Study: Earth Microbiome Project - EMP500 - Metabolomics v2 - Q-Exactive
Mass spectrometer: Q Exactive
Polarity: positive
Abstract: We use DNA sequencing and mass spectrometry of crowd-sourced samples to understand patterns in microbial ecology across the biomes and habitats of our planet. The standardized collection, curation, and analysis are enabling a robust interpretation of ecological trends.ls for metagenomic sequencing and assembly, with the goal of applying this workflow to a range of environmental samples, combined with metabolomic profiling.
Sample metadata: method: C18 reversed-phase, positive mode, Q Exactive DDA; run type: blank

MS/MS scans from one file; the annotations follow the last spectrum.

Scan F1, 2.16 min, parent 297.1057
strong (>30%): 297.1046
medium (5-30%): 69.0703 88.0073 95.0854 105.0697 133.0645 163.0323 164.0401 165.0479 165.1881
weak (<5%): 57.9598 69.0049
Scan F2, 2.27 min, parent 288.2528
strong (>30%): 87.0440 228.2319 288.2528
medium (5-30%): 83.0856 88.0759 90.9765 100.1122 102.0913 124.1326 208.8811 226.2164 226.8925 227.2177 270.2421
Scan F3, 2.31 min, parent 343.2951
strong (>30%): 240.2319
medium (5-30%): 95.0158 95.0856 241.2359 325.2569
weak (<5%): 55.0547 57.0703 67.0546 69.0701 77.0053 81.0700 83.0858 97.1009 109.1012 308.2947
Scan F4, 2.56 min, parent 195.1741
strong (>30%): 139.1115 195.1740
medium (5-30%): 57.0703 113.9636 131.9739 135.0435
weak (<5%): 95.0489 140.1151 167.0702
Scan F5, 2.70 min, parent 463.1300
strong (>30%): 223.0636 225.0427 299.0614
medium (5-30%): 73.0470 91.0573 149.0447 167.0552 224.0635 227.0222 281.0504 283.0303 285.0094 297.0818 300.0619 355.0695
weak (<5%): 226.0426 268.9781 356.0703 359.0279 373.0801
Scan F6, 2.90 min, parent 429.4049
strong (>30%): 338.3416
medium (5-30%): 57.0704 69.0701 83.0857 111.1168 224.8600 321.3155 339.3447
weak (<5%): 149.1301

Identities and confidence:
F1 (297.1057): Likely formula C17H16N2OS ([M+H]+, ion C17H17N2OS+). Estimated probability 0.86.
Peak formulas, by exact mass: 297.1046 C17H17N2OS+ precursor; 165.0479 C8H9N2S+; 164.0401 C8H8N2S+•; 163.0323 C8H7N2S+; 133.0645 C9H9O+; 105.0697 C8H9+; 95.0854 C7H11+; 69.0703 C5H9+
Ranked candidates for C17H16N2OS [M+H]+: 12% Cc1nc2ccc(NC3CCc4c(O)cccc43)cc2s1; 4% Cc1cccc2[nH]c(=S)n(C3CCOc4ccccc43)c12; 84% none of these
F2 (288.2528): Likely formula C16H33NO3 ([M+H]+, ion C16H34NO3+). Estimated probability 0.90.
Peak formulas, by exact mass: 288.2528 C16H34NO3+ precursor; 270.2421 C16H32NO2+ (H2O lost); 228.2319 C14H30NO+ (C2H4O2 lost); 226.2164 C14H28NO+ (C2H6O2 lost); 102.0913 C5H12NO+; 100.1122 C6H14N+; 88.0759 C4H10NO+; 87.0440 C4H7O2+; 83.0856 C6H11+
Ranked candidates for C16H33NO3 [M+H]+: 20% CCCCCCCCCCN(CCO)CCOC(C)=O (in silico); 80% none of these
F3 (343.2951): Ion formula C19H39N2O3+; adduct and structure open. Class: Carboxylic acids and derivatives. Estimated probability 1.00.
Peak formulas, by exact mass: 240.2319 C15H30NO+; 109.1012 C8H13+; 95.0856 C7H11+; 81.0700 C6H9+; 57.0703 C4H9+
F4 (195.1741): Likely formula C13H22O ([M+H]+, ion C13H23O+). Estimated probability 0.96.
Peak formulas, by exact mass: 195.1740 C13H23O+ precursor; 139.1115 C9H15O+ (C4H8 lost); 57.0703 C4H9+
F5 (463.1300): [M+H-2H2O]+ of C23H25F3N2O5S; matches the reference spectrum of CC1CN(c2ccc(OC(F)(F)F)cc2)CC(C)N1S(=O)(=O)c1cccc2c1CC(C(=O)O)C2.
Peak formulas, by exact mass: 373.0801 C19H12F3N2O3+ (C4H10S lost); 355.0695 C19H10F3N2O2+; 297.0818 C20H10FN2+; 281.0504 C16H11NO2S+•; 91.0573 C4H11S+
F6 (429.4049): Ion formula C25H53N2O3+; adduct and structure open.
Peak formulas, by exact mass: 338.3416 C22H44NO+ (C3H9NO2 lost); 321.3155 C22H41O+; 111.1168 C8H15+; 83.0857 C6H11+; 69.0701 C5H9+; 57.0704 C4H9+
